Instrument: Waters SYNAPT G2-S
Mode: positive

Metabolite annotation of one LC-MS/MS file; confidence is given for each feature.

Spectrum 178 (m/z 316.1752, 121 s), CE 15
109.0655	80	C7H9O+
119.0494	11	C8H7O+ (loss of C7H19NO5)
122.0619	7
127.0773	13
129.0793	7
137.0596	61	C8H9O2+ (loss of C7H17NO4)
139.0863	7
141.0545	7	C7H9O3+ (loss of C8H17NO3)
144.1035	23
155.0710	23	C8H11O3+ (loss of C7H15NO3)
162.0237	6
200.0398	8
210.0966	6	C7H16NO6+ (loss of C8H10)
211.0957	6	C11H15O4+ (loss of C4H11NO2)
239.0939	7
261.1320	100	C12H21O6+ (loss of C3H5N)
262.1338	9
316.1754	50	C15H26NO6+ (precursor)
Interpretation: Composition C15H26NO6+; not identified further. Likely class: Fatty Acyls.

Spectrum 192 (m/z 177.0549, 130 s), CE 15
103.0536	10	C8H7+ (loss of C2H2O3)
105.0327	11	C7H5O+ (loss of C3H4O2)
105.0713	13	C8H9+ (loss of C2O3)
106.0412	7
107.0477	11
117.0347	24	C8H5O+ (loss of C2H4O2)
117.0701	7
118.0347	8
121.0308	10
121.0643	7	C8H9O+ (loss of C2O2)
133.0288	7	C8H5O2+ (loss of C2H4O)
134.0359	100
134.0395	31
135.0538	8
137.0602	24
149.0601	55	C9H9O2+ (loss of CO)
152.0609	9
162.0315	22
Interpretation: Composition C10H9O3+; not identified further.

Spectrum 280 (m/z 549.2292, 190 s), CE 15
157.1027	1
199.0210	3
207.0480	1
269.1883	3
270.1975	2
288.0899	1
312.1220	2
327.1868	2
327.1942	2
340.8131	2
373.1991	100	C20H30NaO5+ (loss of C6H8O6)
374.2021	27
375.1978	2
375.2098	4
375.2170	5
417.1300	1
459.0425	2
549.2314	52	C26H38NaO11+ (precursor)
Interpretation: C26H38NaO11+; most likely C26H38O11 as [M+Na]+. No structure assigned.
Possible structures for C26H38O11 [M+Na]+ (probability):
CC12CCC(OC3OC(C(=O)O)C(O)C(O)C3O)CC1CCC1C2C(=O)CC2(C)C1CCC2(O)C(=O)O, p=48%
CC12CC(=O)C(OC3OC(C(=O)O)C(O)C(O)C3O)CC1CCC1C2CCC2(C)C1CCC2(O)C(=O)O, p=7%
none of these, p=45%

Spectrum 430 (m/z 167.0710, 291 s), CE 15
108.0599	6
115.0558	7
121.0659	100	C8H9O+ (loss of CH2O2)
122.0671	5
123.0722	6
Interpretation: C9H11O3+; most likely C9H10O3 as [M+H]+. No structure assigned.
Possible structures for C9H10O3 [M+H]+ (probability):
3-Methoxyphenylacetic acid, COc1cccc(CC(=O)O)c1, p=21%
none of these, p=79%

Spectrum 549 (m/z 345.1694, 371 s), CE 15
105.0705	22	C8H9+
121.0296	41	C7H5O2+
123.0430	22	C7H7O2+
129.0691	25	C10H9+
137.0608	37	C8H9O2+
147.0450	100	C9H7O2+ (loss of C11H18O3)
155.0866	29	C12H11+ (loss of C8H14O5)
161.0534	25
161.0585	34	C10H9O2+ (loss of C10H16O3)
167.0884	28
189.0909	22	C12H13O2+ (loss of C8H12O3)
207.1036	31	C12H15O3+ (loss of C8H10O2)
237.1283	28	C17H17O+ (loss of C3H8O4)
255.1365	29	C17H19O2+ (loss of C3H6O3)
281.1573	39
291.1371	35	C20H19O2+ (loss of 3 H2O)
327.1590	24	C20H23O4+ (loss of H2O)
345.1680	59	C20H25O5+ (precursor)
Interpretation: Composition C20H25O5+; not identified further.

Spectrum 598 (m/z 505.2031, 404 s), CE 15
145.1043	2
151.0750	1
199.0248	2
266.1231	1
283.1318	2
311.1675	1
329.1726	100	C18H26NaO4+ (loss of C6H8O6)
329.2038	2
330.1752	21
330.2685	1
331.1489	2
331.1745	1
332.1760	1
333.2025	1
350.1353	1
355.1495	2
397.1655	1
505.2032	70	C24H34NaO10+ (precursor)
Interpretation: C24H34NaO10+; most likely C24H34O10 as [M+Na]+. No structure assigned.
